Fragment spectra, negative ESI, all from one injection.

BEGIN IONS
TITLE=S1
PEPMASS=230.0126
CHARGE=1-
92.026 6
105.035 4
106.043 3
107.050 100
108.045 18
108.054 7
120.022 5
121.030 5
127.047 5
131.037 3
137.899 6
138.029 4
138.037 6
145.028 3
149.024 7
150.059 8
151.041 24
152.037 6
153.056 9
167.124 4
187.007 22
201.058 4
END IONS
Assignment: C8H8NO5S-; most likely C8H9NO5S as [M-H]-. No structure assigned. (p = 0.95). RT = 126 s CE 15.
Structure candidates for C8H9NO5S [M-H]-, most likely first: NC(=O)Cc1cccc(OS(=O)(=O)O)c1 (in silico), p=0.18; none of these, p=0.82
Peaks: 187.007 C7H7O4S- (HNCO lost); 151.041 C8H7O3- (HNO2S lost); 149.024 C8H5O3- (H3NO2S lost); 121.030 C7H5O2-; 108.045 C6H6NO-; 107.050 C7H7O-; 105.035 C7H5O-

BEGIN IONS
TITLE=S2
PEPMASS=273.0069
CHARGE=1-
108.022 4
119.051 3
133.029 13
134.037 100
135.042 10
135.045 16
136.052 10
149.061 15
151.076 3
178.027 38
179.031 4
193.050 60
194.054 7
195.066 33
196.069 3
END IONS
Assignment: C10H9O7S-; most likely C10H10O7S as [M-H]-. No structure assigned. (p = 0.99). RT = 132 s CE 15.
Structure candidates for C10H10O7S [M-H]-, most likely first: ferulic acid 4-sulfate, COc1cc(C=CC(=O)O)ccc1OS(=O)(=O)O, p=0.34; Isoferulic acid 3-sulfate, COc1ccc(C=CC(=O)O)cc1OS(=O)(=O)O, p=0.05; COc1ccc(C=CC(=O)O)c(OS(=O)(=O)O)c1 (in silico), p=0.05; none of these, p=0.56
Peaks: 193.050 C10H9O4- (SO3 lost); 149.061 C9H9O2-; 135.045 C8H7O2-; 133.029 C8H5O2-

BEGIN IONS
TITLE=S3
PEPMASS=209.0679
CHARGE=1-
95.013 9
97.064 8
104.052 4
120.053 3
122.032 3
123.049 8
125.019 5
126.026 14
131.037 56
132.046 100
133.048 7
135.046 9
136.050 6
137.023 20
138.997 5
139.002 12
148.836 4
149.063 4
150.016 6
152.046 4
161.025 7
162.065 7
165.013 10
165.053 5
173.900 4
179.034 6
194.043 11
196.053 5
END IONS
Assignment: Level 4: C8H10N4O3 | [M-H]-. RT = 125 s CE 15.
Peaks: 152.046 C6H6N3O2- (C2H3NO lost); 95.013 C5H3O2-

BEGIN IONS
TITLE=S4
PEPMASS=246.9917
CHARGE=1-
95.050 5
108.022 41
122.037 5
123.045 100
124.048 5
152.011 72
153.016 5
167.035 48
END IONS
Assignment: C8H7O7S-; most likely C8H8O7S as [M-H]-. No structure assigned. Likely class: Organic sulfuric acids and derivatives. (p = 0.99). RT = 121 s CE 15.
Peaks: 167.035 C8H7O4- (SO3 lost); 123.045 C7H7O2-; 95.050 C6H7O-

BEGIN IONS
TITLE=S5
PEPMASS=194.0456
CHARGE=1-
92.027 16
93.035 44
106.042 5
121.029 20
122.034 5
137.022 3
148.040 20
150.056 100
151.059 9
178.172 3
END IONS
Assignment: Ion formula C9H8NO4-; adduct and structure open. (p = 1.00). RT = 123 s CE 15.
Peaks: 150.056 C8H8NO2- (CO2 lost); 148.040 C8H6NO2- (CH2O2 lost); 121.029 C7H5O2- (C2H3NO2 lost); 93.035 C6H5O-

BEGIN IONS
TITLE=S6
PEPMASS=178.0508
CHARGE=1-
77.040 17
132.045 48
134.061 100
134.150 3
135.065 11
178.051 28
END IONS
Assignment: Ion formula C9H8NO3-; adduct and structure open. (p = 1.00). RT = 145 s CE 15.
Peaks: 178.051 C9H8NO3- precursor; 134.061 C8H8NO- (CO2 lost); 132.045 C8H6NO- (CH2O2 lost); 77.040 C6H5-

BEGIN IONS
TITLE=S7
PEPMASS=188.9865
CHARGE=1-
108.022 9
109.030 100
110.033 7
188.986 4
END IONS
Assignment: C6H5O5S-; most likely C6H6O5S as [M-H]-. No structure assigned. Likely class: Organic sulfuric acids and derivatives. (p = 0.98). RT = 128 s CE 15.
Structure candidates for C6H6O5S [M-H]-, most likely first: Pyrocatechol sulfate, O=S(=O)(O)Oc1ccccc1O, p=0.46; none of these, p=0.54
Peaks: 188.986 C6H5O5S- precursor; 109.030 C6H5O2- (SO3 lost)

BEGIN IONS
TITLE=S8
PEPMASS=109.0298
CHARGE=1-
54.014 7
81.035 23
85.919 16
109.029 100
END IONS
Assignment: Ion formula C6H5O2-; adduct and structure open. May be an in-source fragment. (p = 0.95). RT = 129 s CE 15.
Peaks: 109.029 C6H5O2- precursor; 81.035 C5H5O- (CO lost)

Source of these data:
MS platform: Waters SYNAPT G2-S
